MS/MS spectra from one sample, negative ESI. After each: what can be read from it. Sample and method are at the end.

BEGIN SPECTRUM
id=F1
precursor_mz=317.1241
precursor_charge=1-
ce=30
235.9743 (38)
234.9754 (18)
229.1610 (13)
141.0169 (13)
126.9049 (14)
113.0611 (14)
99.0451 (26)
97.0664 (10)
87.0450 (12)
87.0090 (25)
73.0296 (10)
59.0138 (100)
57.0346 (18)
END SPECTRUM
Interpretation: The ion is C14H21O8-. Another ion of the same compound would help confirm this. Observed at 1.1 min.
Peak assignments: 57.0346 C3H5O-; 59.0138 C2H3O2-; 73.0296 C3H5O2-; 87.0090 C3H3O3-; 87.0450 C4H7O2-; 97.0664 C6H9O-; 99.0451 C5H7O2-; 113.0611 C6H9O2-

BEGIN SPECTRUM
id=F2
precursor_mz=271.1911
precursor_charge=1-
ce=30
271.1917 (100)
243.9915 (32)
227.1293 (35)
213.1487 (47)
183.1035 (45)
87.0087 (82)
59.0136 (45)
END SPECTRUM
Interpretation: The ion is C15H27O4-. Observed at 1.1 min.
Peak assignments: 59.0136 C2H3O2-; 87.0087 C3H3O3-; 183.1035 C10H15O3- (C5H12O lost); 213.1487 C12H21O3- (C3H6O lost); 227.1293 C12H19O4- (C3H8 lost); 271.1917 C15H27O4- precursor

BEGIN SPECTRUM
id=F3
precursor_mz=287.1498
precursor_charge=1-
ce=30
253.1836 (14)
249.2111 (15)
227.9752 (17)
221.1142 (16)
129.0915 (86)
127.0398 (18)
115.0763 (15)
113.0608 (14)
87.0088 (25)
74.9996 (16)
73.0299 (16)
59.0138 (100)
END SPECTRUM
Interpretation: The ion is C14H23O6-. Observed at 1.1 min.
Peak assignments: 59.0138 C2H3O2-; 73.0299 C3H5O2-; 87.0088 C3H3O3-; 113.0608 C6H9O2-; 115.0763 C6H11O2-; 127.0398 C6H7O3-; 129.0915 C7H13O2-

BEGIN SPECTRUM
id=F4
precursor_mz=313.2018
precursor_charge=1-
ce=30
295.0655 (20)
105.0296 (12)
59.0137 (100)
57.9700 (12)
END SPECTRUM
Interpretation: The ion is C17H29O5-. Observed at 1.0 min.
Peak assignments: 59.0137 C2H3O2-

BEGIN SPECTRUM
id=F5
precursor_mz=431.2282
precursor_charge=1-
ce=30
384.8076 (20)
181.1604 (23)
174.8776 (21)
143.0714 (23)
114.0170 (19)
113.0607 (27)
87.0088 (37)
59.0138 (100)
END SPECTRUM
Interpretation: The ion is C21H35O9-. Observed at 1.2 min.
Peak assignments: 59.0138 C2H3O2-; 87.0088 C3H3O3-; 113.0607 C6H9O2-; 143.0714 C7H11O3-; 181.1604 C12H21O-

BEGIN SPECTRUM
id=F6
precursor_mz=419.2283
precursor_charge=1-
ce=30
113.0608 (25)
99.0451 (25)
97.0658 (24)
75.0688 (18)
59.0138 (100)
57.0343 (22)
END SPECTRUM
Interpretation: The ion is C20H35O9-. Observed at 1.1 min.
Peak assignments: 57.0343 C3H5O-; 59.0138 C2H3O2-; 97.0658 C6H9O-; 99.0451 C5H7O2-; 113.0608 C6H9O2-

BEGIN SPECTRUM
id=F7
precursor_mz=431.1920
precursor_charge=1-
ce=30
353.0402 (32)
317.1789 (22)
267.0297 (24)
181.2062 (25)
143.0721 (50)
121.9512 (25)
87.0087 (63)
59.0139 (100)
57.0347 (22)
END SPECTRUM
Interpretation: The ion is C20H31O10-. Observed at 1.1 min.
Peak assignments: 57.0347 C3H5O-; 59.0139 C2H3O2-; 87.0087 C3H3O3-; 143.0721 C7H11O3-

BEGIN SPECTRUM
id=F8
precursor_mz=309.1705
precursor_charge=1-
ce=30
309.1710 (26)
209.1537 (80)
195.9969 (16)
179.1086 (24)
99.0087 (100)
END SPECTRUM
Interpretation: The ion is C17H25O5-. Observed at 0.9 min.
Peak assignments: 99.0087 C4H3O3-; 179.1086 C11H15O2-; 209.1537 C13H21O2-; 309.1710 C17H25O5- precursor

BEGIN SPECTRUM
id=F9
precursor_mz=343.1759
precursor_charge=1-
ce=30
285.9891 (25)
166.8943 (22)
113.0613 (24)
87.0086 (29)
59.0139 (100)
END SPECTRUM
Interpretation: The ion is C17H27O7-. Observed at 1.1 min.
Peak assignments: 59.0139 C2H3O2-; 87.0086 C3H3O3-; 113.0613 C6H9O2-

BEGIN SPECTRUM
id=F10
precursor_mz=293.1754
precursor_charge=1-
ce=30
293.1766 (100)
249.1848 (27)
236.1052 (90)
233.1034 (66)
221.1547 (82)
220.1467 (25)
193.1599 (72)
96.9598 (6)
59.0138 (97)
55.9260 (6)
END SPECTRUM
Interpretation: C17H25O4-; most likely C17H26O4 as [M-H]-. No structure assigned. Observed at 1.1 min.
Peak assignments: 59.0138 C2H3O2-; 193.1599 C13H21O-; 220.1467 C14H20O2-•; 221.1547 C14H21O2- (C3H4O2 lost); 236.1052 C13H16O4-•; 293.1766 C17H25O4- precursor

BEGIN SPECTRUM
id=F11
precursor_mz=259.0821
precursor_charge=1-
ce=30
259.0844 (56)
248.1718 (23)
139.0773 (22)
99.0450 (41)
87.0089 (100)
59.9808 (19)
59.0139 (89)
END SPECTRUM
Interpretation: The ion is C11H15O7-. Observed at 1.0 min.
Peak assignments: 59.0139 C2H3O2-; 87.0089 C3H3O3-; 99.0450 C5H7O2-; 139.0773 C8H11O2-; 259.0844 C11H15O7- precursor

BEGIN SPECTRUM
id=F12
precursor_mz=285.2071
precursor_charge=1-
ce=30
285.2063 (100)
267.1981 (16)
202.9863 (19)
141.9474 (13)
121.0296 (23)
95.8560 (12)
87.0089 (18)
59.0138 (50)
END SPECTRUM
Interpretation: The ion is C16H29O4-. Observed at 1.1 min.
Peak assignments: 59.0138 C2H3O2-; 87.0089 C3H3O3-; 121.0296 C7H5O2-; 285.2063 C16H29O4- precursor

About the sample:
Organism: Caenorhabditis elegans
MS platform: Thermo Orbitrap ID-X Tribrid
Sample: genotype: wild type; medium: NGM plates with OP50, 51 mM NaCl; material: whole worms (day 1 adults); time: day 1 adult; method: negative mode lipidomics, C18; chromatography: Reversed phase; Thermo Accucore Vanquish C18+ UHPLC (100 x 2.1mm, 1.5um)
Project: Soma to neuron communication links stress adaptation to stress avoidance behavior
